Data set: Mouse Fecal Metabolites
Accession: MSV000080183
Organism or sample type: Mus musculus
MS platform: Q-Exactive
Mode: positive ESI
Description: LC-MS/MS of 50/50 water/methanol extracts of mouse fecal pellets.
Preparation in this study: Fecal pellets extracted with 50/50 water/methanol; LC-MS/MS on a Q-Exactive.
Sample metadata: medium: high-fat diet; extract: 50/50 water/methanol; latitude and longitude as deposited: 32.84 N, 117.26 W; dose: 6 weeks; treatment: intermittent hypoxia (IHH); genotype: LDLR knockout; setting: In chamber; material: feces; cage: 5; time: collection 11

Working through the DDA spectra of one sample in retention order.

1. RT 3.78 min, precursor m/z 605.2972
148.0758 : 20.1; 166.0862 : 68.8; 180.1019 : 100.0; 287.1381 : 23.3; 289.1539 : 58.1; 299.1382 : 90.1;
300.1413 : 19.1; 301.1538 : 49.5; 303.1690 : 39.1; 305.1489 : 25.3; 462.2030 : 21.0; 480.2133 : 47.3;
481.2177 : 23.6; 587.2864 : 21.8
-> Ion C33H41N4O7+, likely [M+H]+ of C33H40N4O7; structure open. Class: Tetrapyrroles and derivatives. (p = 0.94).
Annotated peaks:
- 148.0758: C9H10NO+
- 166.0862: C9H12NO2+
- 180.1019: C10H14NO2+
- 287.1381: C16H19N2O3+
- 289.1539: C16H21N2O3+
- 299.1382: C17H19N2O3+
- 301.1538: C17H21N2O3+
- 303.1690: C17H23N2O3+
- 305.1489: C16H21N2O4+
- 462.2030: C26H28N3O5+
- 480.2133: C26H30N3O6+
- 587.2864: C33H39N4O6+

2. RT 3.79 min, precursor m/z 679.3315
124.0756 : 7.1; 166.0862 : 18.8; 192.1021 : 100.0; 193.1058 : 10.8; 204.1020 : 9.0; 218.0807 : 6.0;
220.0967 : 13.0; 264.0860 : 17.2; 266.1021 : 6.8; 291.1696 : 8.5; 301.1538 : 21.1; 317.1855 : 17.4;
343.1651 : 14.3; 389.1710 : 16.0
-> No annotation.

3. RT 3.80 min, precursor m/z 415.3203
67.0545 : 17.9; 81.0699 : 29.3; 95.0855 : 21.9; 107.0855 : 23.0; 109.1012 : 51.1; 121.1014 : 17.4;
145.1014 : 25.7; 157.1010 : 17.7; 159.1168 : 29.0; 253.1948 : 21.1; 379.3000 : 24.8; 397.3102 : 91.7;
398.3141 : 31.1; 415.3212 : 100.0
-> Ion formula C27H43O3+; adduct and structure open. (p = 1.00).
Annotated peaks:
- 67.0545: C5H7+
- 81.0699: C6H9+
- 95.0855: C7H11+
- 107.0855: C8H11+
- 109.1012: C8H13+
- 121.1014: C9H13+
- 145.1014: C11H13+
- 157.1010: C12H13+
- 159.1168: C12H15+
- 253.1948: C19H25+
- 379.3000: C27H39O+
- 397.3102: C27H41O2+
- 415.3212: C27H43O3+ precursor

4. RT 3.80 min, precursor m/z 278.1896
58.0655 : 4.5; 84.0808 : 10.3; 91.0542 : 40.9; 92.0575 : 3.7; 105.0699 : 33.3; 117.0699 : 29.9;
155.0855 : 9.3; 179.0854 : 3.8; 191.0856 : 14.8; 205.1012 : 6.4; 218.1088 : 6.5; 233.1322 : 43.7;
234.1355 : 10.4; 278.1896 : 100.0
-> C20H23N, seen as [M+H]+. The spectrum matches Amitriptyline, CN(C)CCC=C1c2ccccc2CCc2ccccc21 (MSI level 2).
Annotated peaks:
- 58.0655: C3H8N+ dimethyliminium
- 84.0808: C5H10N+
- 91.0542: C7H7+ benzyl/tropylium
- 105.0699: C8H9+
- 117.0699: C9H9+
- 155.0855: C12H11+
- 179.0854: C14H11+
- 191.0856: C15H11+
- 205.1012: C16H13+ (*C=C1c2ccccc2CCc2ccccc21)
- 218.1088: C17H14+•
- 233.1322: C18H17+
- 278.1896: C20H24N+ precursor

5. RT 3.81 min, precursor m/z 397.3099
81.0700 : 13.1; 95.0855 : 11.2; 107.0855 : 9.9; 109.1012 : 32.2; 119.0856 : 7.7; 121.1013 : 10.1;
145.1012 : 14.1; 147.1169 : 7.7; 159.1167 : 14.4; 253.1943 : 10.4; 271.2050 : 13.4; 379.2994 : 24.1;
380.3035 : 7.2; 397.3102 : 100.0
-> Ion formula C27H41O2+; adduct and structure open. (p = 1.00).
Annotated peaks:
- 81.0700: C6H9+
- 95.0855: C7H11+
- 107.0855: C8H11+
- 109.1012: C8H13+
- 119.0856: C9H11+
- 121.1013: C9H13+
- 145.1012: C11H13+
- 147.1169: C11H15+
- 159.1167: C12H15+
- 253.1943: C19H25+
- 271.2050: C19H27O+
- 379.2994: C27H39O+
- 397.3102: C27H41O2+ precursor

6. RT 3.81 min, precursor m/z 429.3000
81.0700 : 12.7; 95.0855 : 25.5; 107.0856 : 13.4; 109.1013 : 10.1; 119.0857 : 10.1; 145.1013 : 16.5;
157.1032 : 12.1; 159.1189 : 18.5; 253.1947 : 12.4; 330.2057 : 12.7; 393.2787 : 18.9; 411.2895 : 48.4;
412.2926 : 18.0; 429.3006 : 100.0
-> Ion formula C27H41O4+; adduct and structure open. Class: Steroids and steroid derivatives. (p = 1.00).
Annotated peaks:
- 81.0700: C6H9+
- 95.0855: C7H11+
- 107.0856: C8H11+
- 109.1013: C8H13+
- 119.0857: C9H11+
- 145.1013: C11H13+
- 253.1947: C19H25+
- 393.2787: C27H37O2+
- 411.2895: C27H39O3+
- 429.3006: C27H41O4+ precursor

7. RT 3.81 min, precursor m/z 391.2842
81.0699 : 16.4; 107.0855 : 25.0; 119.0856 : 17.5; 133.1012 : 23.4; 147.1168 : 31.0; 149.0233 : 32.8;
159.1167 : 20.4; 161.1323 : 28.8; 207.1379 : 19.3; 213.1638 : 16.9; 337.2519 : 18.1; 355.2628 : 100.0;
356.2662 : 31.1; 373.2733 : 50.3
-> Ion formula C24H39O4+; adduct and structure open. (p = 1.00).
Annotated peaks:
- 81.0699: C6H9+
- 107.0855: C8H11+
- 119.0856: C9H11+
- 133.1012: C10H13+
- 147.1168: C11H15+
- 149.0233: C8H5O3+
- 159.1167: C12H15+
- 161.1323: C12H17+
- 207.1379: C13H19O2+
- 213.1638: C16H21+
- 337.2519: C24H33O+
- 355.2628: C24H35O2+
- 373.2733: C24H37O3+

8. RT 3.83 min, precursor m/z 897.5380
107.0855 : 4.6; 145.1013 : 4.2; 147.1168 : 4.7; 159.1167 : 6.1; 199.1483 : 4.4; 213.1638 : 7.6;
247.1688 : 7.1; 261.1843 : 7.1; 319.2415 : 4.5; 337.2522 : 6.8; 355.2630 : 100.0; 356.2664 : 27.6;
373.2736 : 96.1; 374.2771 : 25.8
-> No confident match or formula.

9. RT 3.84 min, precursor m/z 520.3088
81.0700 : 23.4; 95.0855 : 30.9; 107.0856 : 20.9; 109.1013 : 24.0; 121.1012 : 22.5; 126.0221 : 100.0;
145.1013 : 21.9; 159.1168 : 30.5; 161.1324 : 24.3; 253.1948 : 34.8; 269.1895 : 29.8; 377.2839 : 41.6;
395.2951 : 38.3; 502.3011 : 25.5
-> Level 4: C29H46NO5S+.
Annotated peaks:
- 81.0700: C6H9+
- 95.0855: C7H11+
- 107.0856: C8H11+
- 109.1013: C8H13+
- 121.1012: C9H13+
- 126.0221: C2H8NO3S+
- 145.1013: C11H13+
- 159.1168: C12H15+
- 161.1324: C12H17+
- 253.1948: C19H25+
- 269.1895: C19H25O+
- 377.2839: C27H37O+
- 395.2951: C27H39O2+
- 502.3011: C29H44NO4S+

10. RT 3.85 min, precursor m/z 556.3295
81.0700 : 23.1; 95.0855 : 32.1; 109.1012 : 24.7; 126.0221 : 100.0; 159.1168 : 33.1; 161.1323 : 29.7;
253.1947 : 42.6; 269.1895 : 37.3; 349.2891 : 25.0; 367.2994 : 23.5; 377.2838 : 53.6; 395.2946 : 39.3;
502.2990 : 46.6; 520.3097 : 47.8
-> Ion C29H50NO7S+, likely [M+H]+ of C29H49NO7S; structure open. Class: Steroids and steroid derivatives. (p = 0.85).
Annotated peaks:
- 81.0700: C6H9+
- 95.0855: C7H11+
- 109.1012: C8H13+
- 126.0221: C2H8NO3S+
- 159.1168: C12H15+
- 161.1323: C12H17+
- 253.1947: C19H25+
- 269.1895: C19H25O+
- 349.2891: C26H37+
- 367.2994: C26H39O+
- 377.2838: C27H37O+
- 395.2946: C27H39O2+
- 502.2990: C29H44NO4S+
- 520.3097: C29H46NO5S+

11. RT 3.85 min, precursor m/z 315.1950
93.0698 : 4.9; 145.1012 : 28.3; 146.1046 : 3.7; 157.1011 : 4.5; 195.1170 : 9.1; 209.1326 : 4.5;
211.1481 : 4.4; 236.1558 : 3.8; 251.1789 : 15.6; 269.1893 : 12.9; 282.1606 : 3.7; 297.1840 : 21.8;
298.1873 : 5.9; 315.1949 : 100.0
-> Ion formula C20H27O3+; adduct and structure open. Class: Prenol lipids. (p = 1.00).
Annotated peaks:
- 93.0698: C7H9+
- 145.1012: C11H13+
- 157.1011: C12H13+
- 195.1170: C15H15+
- 209.1326: C16H17+
- 211.1481: C16H19+
- 236.1558: C18H20+•
- 251.1789: C19H23+
- 269.1893: C19H25O+
- 282.1606: C19H22O2+•
- 297.1840: C20H25O2+
- 315.1949: C20H27O3+ precursor

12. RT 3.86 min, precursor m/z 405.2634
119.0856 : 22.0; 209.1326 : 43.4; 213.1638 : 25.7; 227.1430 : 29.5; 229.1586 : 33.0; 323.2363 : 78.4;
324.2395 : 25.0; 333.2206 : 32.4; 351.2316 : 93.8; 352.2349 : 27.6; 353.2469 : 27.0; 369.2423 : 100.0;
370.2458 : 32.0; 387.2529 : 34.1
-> Ion C24H37O5+, likely [M+H]+ of C24H36O5; structure open. (p = 0.93).
Annotated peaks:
- 119.0856: C9H11+
- 209.1326: C16H17+
- 213.1638: C16H21+
- 227.1430: C16H19O+
- 229.1586: C16H21O+
- 323.2363: C23H31O+
- 333.2206: C24H29O+
- 351.2316: C24H31O2+
- 369.2423: C24H33O3+
- 387.2529: C24H35O4+
Structure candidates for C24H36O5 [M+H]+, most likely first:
- 7beta-hydroxy-3,12-dioxo-5beta-cholan-24-oate, CC(CCC(=O)O)C1CCC2C3C(O)CC4CC(=O)CCC4(C)C3CC(=O)C12C: 10%
- none of these: 90%

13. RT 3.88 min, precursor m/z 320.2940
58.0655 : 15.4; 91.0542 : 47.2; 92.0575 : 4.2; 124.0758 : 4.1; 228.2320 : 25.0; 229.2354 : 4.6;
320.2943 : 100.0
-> Ion C21H38NO+, likely [M]+ of C21H38NO; structure open. Class: Benzene and substituted derivatives. (p = 0.94).
Annotated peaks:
- 58.0655: C3H8N+
- 91.0542: C7H7+
- 124.0758: C7H10NO+
- 228.2320: C14H30NO+
- 320.2943: C21H38NO+ precursor
Structure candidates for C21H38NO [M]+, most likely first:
- benzyl-(12-hydroxydodecyl)-dimethylazanium, C[N+](C)(CCCCCCCCCCCCO)Cc1ccccc1: 49%
- benzyl-(11-hydroxydodecyl)-dimethylazanium, CC(O)CCCCCCCCCC[N+](C)(C)Cc1ccccc1: 8%
- benzyl-(2-hydroxydodecyl)-dimethylazanium, CCCCCCCCCCC(O)C[N+](C)(C)Cc1ccccc1: 5%
- none of these: 38%

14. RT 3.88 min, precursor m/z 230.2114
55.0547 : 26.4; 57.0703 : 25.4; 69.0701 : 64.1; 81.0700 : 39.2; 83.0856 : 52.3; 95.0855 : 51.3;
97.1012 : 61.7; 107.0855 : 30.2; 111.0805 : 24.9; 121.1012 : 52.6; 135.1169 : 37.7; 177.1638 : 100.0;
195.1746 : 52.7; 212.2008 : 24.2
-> Ion formula C13H28NO2+; adduct and structure open. Class: Fatty Acyls. (p = 0.99).
Annotated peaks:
- 55.0547: C4H7+
- 57.0703: C4H9+
- 69.0701: C5H9+
- 81.0700: C6H9+
- 83.0856: C6H11+
- 95.0855: C7H11+
- 97.1012: C7H13+
- 107.0855: C8H11+
- 111.0805: C7H11O+
- 121.1012: C9H13+
- 135.1169: C10H15+
- 177.1638: C13H21+
- 195.1746: C13H23O+
- 212.2008: C13H26NO+

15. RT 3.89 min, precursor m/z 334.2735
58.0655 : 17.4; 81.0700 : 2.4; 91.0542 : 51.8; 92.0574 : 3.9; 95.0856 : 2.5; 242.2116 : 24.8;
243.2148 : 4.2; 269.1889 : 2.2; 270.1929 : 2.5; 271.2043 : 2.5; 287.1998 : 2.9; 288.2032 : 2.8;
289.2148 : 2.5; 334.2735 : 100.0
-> Ion C21H36NO2+, likely [M]+ of C21H36NO2; structure open. (p = 0.94).
Annotated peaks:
- 58.0655: C3H8N+
- 81.0700: C6H9+
- 91.0542: C7H7+
- 95.0856: C7H11+
- 242.2116: C14H28NO2+
- 271.2043: C19H27O+
- 289.2148: C19H29O2+
- 334.2735: C21H36NO2+ precursor
Structure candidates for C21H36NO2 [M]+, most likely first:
- C[N+](C)(CCCCCCCCCCCC(=O)O)Cc1ccccc1 (in silico): 22%
- none of these: 78%

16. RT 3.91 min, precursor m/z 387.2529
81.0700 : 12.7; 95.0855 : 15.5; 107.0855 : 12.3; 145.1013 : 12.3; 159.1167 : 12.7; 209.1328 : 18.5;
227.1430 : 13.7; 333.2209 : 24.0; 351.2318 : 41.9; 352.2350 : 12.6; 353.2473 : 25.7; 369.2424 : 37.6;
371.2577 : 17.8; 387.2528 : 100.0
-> Ion formula C24H35O4+; adduct and structure open. Class: Steroids and steroid derivatives. (p = 0.99).
Annotated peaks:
- 81.0700: C6H9+
- 95.0855: C7H11+
- 107.0855: C8H11+
- 145.1013: C11H13+
- 159.1167: C12H15+
- 209.1328: C16H17+
- 227.1430: C16H19O+
- 333.2209: C24H29O+
- 351.2318: C24H31O2+
- 369.2424: C24H33O3+
- 387.2528: C24H35O4+ precursor

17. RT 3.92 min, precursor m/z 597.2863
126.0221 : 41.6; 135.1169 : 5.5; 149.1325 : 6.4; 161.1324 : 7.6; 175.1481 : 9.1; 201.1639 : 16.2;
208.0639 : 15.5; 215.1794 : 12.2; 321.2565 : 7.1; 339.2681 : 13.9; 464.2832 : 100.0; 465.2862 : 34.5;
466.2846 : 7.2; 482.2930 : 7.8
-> [M+NH4]+ of C26H45NO9S2: Taurochenodeoxycholic acid 3-sulfate, CC(CCC(=O)NCCS(=O)(=O)O)C1CCC2C3C(O)CC4CC(OS(=O)(=O)O)CCC4(C)C3CCC12C, or an isomer much like it. Class: Steroids and steroid derivatives. (p = 0.91).
Annotated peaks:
- 126.0221: C2H8NO3S+
- 135.1169: C10H15+
- 149.1325: C11H17+
- 161.1324: C12H17+
- 175.1481: C13H19+
- 201.1639: C15H21+
- 208.0639: C7H14NO4S+
- 215.1794: C16H23+
- 339.2681: C24H35O+
- 464.2832: C22H42NO9+
- 466.2846: C22H44NO7S+
Structure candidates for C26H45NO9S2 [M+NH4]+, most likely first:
- Taurochenodeoxycholic acid 3-sulfate, CC(CCC(=O)NCCS(=O)(=O)O)C1CCC2C3C(O)CC4CC(OS(=O)(=O)O)CCC4(C)C3CCC12C: 38%
- Taurochenodeoxycholic acid 7-sulfate, CC(CCC(=O)NCCS(=O)(=O)O)C1CCC2C3C(OS(=O)(=O)O)CC4CC(O)CCC4(C)C3CCC12C: 12%
- taurodeoxycholic acid 3-sulfate, CC(CCC(=O)NCCS(=O)(=O)O)C1CCC2C3CCC4CC(OS(=O)(=O)O)CCC4(C)C3CC(O)C12C: 9%
- none of these: 41%

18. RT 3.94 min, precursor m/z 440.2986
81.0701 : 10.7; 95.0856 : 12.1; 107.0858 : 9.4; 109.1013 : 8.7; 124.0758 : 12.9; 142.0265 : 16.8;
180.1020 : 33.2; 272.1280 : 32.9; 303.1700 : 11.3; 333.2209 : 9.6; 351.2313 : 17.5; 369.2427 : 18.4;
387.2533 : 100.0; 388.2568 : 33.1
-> Ion formula C24H42NO6+; adduct and structure open. Class: Steroids and steroid derivatives. (p = 0.99).
Annotated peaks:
- 81.0701: C6H9+
- 95.0856: C7H11+
- 107.0858: C8H11+
- 109.1013: C8H13+
- 142.0265: C6H6O4+•
- 180.1020: C10H14NO2+
- 351.2313: C24H31O2+
- 369.2427: C24H33O3+
- 387.2533: C24H35O4+

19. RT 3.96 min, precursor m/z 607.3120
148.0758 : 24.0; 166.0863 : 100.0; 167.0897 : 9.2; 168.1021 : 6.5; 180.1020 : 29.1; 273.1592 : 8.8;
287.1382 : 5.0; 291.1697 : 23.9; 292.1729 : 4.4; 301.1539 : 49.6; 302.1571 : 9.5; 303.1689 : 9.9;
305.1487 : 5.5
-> Ion formula C33H43N4O7+; adduct and structure open. Class: Tetrapyrroles and derivatives. (p = 0.97).
Annotated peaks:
- 148.0758: C9H10NO+
- 166.0863: C9H12NO2+
- 168.1021: C9H14NO2+
- 180.1020: C10H14NO2+
- 273.1592: C16H21N2O2+
- 287.1382: C16H19N2O3+
- 291.1697: C16H23N2O3+
- 301.1539: C17H21N2O3+
- 303.1689: C17H23N2O3+
- 305.1487: C16H21N2O4+

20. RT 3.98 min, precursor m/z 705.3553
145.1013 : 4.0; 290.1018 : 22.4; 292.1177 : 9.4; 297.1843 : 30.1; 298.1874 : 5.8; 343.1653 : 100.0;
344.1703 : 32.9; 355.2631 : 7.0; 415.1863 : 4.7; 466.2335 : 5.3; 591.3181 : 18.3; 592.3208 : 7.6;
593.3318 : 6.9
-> Not annotated.

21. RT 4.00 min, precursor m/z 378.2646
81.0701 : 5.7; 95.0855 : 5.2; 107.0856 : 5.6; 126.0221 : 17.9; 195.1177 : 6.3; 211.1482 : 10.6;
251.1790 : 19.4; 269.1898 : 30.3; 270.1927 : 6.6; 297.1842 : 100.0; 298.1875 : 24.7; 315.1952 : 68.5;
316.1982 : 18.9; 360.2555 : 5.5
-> Ion formula C22H36NO4+; adduct and structure open. Class: Prenol lipids. (p = 0.99).
Annotated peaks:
- 81.0701: C6H9+
- 95.0855: C7H11+
- 107.0856: C8H11+
- 195.1177: C15H15+
- 251.1790: C19H23+
- 269.1898: C19H25O+
- 297.1842: C20H25O2+
- 315.1952: C20H27O3+
- 360.2555: C22H34NO3+

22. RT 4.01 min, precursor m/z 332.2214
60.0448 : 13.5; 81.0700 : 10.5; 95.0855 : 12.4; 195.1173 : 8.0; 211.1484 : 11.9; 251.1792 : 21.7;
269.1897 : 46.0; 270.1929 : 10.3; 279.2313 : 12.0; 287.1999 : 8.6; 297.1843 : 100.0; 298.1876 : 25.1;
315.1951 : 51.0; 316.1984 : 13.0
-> Ion C20H30NO3+, likely [M+NH4]+ of C20H26O3; structure open. (p = 0.92).
Annotated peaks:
- 81.0700: C6H9+
- 95.0855: C7H11+
- 211.1484: C16H19+
- 251.1792: C19H23+
- 269.1897: C19H25O+
- 287.1999: C19H27O2+
- 297.1843: C20H25O2+
- 315.1951: C20H27O3+

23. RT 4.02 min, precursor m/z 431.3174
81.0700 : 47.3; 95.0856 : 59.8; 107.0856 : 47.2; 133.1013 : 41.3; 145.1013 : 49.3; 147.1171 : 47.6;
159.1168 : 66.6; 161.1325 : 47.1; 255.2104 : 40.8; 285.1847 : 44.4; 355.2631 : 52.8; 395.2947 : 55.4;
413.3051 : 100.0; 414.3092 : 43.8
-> Ion formula C27H43O4+; adduct and structure open. (p = 1.00).
Annotated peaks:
- 81.0700: C6H9+
- 95.0856: C7H11+
- 107.0856: C8H11+
- 133.1013: C10H13+
- 145.1013: C11H13+
- 147.1171: C11H15+
- 159.1168: C12H15+
- 161.1325: C12H17+
- 255.2104: C19H27+
- 285.1847: C19H25O2+
- 355.2631: C24H35O2+
- 395.2947: C27H39O2+
- 413.3051: C27H41O3+

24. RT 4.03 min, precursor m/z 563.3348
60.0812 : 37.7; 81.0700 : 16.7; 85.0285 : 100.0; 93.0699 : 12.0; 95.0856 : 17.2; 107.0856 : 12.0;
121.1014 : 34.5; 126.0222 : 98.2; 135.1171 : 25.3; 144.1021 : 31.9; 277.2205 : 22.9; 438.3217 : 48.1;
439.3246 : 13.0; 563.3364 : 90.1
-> Ion C27H51N2O8S+, likely [M+H]+ of C27H50N2O8S; structure open. (p = 0.95).
Annotated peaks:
- 60.0812: C3H10N+
- 81.0700: C6H9+
- 85.0285: C4H5O2+
- 93.0699: C7H9+
- 95.0856: C7H11+
- 107.0856: C8H11+
- 121.1014: C9H13+
- 126.0222: C2H8NO3S+
- 135.1171: C10H15+
- 144.1021: C7H14NO2+
- 277.2205: C15H33O2S+
- 438.3217: C25H44NO5+
- 563.3364: C27H51N2O8S+ precursor
Structure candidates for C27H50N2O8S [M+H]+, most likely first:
- C[N+](C)(C)CC(CC(=O)[O-])OC(=O)CCCCCCCC=CCCCCCCCC(=O)NCCS(=O)(=O)O (in silico): 19%
- none of these: 81%

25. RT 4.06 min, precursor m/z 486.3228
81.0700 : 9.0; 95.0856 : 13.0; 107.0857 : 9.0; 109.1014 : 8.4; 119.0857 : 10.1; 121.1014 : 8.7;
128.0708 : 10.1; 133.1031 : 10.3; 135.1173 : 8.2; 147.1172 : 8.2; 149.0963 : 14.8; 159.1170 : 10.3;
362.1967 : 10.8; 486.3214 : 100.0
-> Ion formula probably C29H44NO5+. (p = 0.78).
Annotated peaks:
- 81.0700: C6H9+
- 95.0856: C7H11+
- 107.0857: C8H11+
- 109.1014: C8H13+
- 119.0857: C9H11+
- 121.1014: C9H13+
- 128.0708: C6H10NO2+
- 135.1173: C10H15+
- 147.1172: C11H15+
- 149.0963: C10H13O+
- 159.1170: C12H15+
- 362.1967: C20H28NO5+
- 486.3214: C29H44NO5+ precursor

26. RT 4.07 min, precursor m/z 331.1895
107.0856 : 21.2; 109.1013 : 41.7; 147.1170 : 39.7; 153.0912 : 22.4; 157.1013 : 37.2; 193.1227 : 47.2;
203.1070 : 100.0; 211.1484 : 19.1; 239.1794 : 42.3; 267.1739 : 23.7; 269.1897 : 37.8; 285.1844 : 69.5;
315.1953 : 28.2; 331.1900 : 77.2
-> Ion C20H27O4+, likely [M+H]+ of C20H26O4; structure open. (p = 0.73).
Annotated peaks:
- 107.0856: C8H11+
- 109.1013: C8H13+
- 147.1170: C11H15+
- 153.0912: C9H13O2+
- 157.1013: C12H13+
- 193.1227: C12H17O2+
- 203.1070: C13H15O2+
- 211.1484: C16H19+
- 239.1794: C18H23+
- 267.1739: C19H23O+
- 269.1897: C19H25O+
- 285.1844: C19H25O2+
- 331.1900: C20H27O4+ precursor
Structure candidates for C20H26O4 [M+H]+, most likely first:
- CC(C(=O)O)c1ccc2c(c1)CCC1C(C)(C(=O)O)CCCC21C: 24%
- 15-Hydroxy-7-oxodehydroabietic acid, CC(C)(O)c1ccc2c(c1)C(=O)CC1C(C)(C(=O)O)CCCC21C: 5%
- none of these: 71%

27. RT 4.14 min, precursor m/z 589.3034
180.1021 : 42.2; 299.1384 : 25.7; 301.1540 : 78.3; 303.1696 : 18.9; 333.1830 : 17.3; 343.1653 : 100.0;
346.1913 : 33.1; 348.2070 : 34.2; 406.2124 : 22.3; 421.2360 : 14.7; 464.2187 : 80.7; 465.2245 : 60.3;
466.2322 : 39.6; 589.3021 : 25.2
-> Ion C33H41N4O6+, likely [M+H]+ of C33H40N4O6; structure open. Class: Tetrapyrroles and derivatives. (p = 0.97).
Annotated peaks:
- 180.1021: C10H14NO2+
- 299.1384: C17H19N2O3+
- 301.1540: C17H21N2O3+
- 303.1696: C17H23N2O3+
- 343.1653: C19H23N2O4+
- 346.1913: C22H24N3O+
- 348.2070: C22H26N3O+
- 406.2124: C24H28N3O3+
- 464.2187: C26H30N3O5+
- 465.2245: C28H33O6+
- 466.2322: C26H32N3O5+
- 589.3021: C33H41N4O6+ precursor
Structure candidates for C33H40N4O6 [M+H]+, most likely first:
- C=CC1=C(C)C(CC2=NC(=Cc3[nH]c(CC4NC(=O)C(C)=C4CC)c(C)c3CCC(=O)O)C(CCC(=O)O)=C2C)NC1=O: 50%
- none of these: 50%

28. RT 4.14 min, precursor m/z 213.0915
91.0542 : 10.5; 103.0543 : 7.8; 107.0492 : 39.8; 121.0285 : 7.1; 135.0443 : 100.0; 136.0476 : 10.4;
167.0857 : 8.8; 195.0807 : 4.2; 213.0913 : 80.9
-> Ion formula C14H13O2+; adduct and structure open. (p = 1.00).
Annotated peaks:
- 91.0542: C7H7+
- 103.0543: C8H7+
- 107.0492: C7H7O+
- 121.0285: C7H5O2+
- 135.0443: C8H7O2+
- 167.0857: C13H11+
- 195.0807: C14H11O+
- 213.0913: C14H13O2+ precursor

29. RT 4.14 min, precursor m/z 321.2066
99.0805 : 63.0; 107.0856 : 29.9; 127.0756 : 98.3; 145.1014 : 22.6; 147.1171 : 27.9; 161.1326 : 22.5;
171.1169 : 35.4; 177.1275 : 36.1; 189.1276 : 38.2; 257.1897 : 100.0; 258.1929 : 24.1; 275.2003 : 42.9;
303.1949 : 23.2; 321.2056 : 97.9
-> Ion C19H29O4+, likely [M+H]+ of C19H28O4; structure open. (p = 0.72).
Annotated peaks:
- 99.0805: C6H11O+
- 107.0856: C8H11+
- 127.0756: C7H11O2+
- 145.1014: C11H13+
- 147.1171: C11H15+
- 161.1326: C12H17+
- 171.1169: C13H15+
- 177.1275: C12H17O+
- 189.1276: C13H17O+
- 257.1897: C18H25O+
- 275.2003: C18H27O2+
- 303.1949: C19H27O3+
- 321.2056: C19H29O4+ precursor

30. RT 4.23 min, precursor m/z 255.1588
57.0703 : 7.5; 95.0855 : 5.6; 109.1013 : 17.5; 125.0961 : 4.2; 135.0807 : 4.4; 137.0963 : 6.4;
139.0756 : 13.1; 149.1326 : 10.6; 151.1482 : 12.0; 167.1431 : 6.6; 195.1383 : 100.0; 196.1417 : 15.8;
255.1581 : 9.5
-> Ion C14H23O4+, likely [M+H]+ of C14H22O4; structure open. (p = 0.90).
Annotated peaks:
- 57.0703: C4H9+
- 95.0855: C7H11+
- 109.1013: C8H13+
- 125.0961: C8H13O+
- 135.0807: C9H11O+
- 137.0963: C9H13O+
- 139.0756: C8H11O2+
- 149.1326: C11H17+
- 151.1482: C11H19+
- 167.1431: C11H19O+
- 195.1383: C12H19O2+
- 255.1581: C14H23O4+ precursor
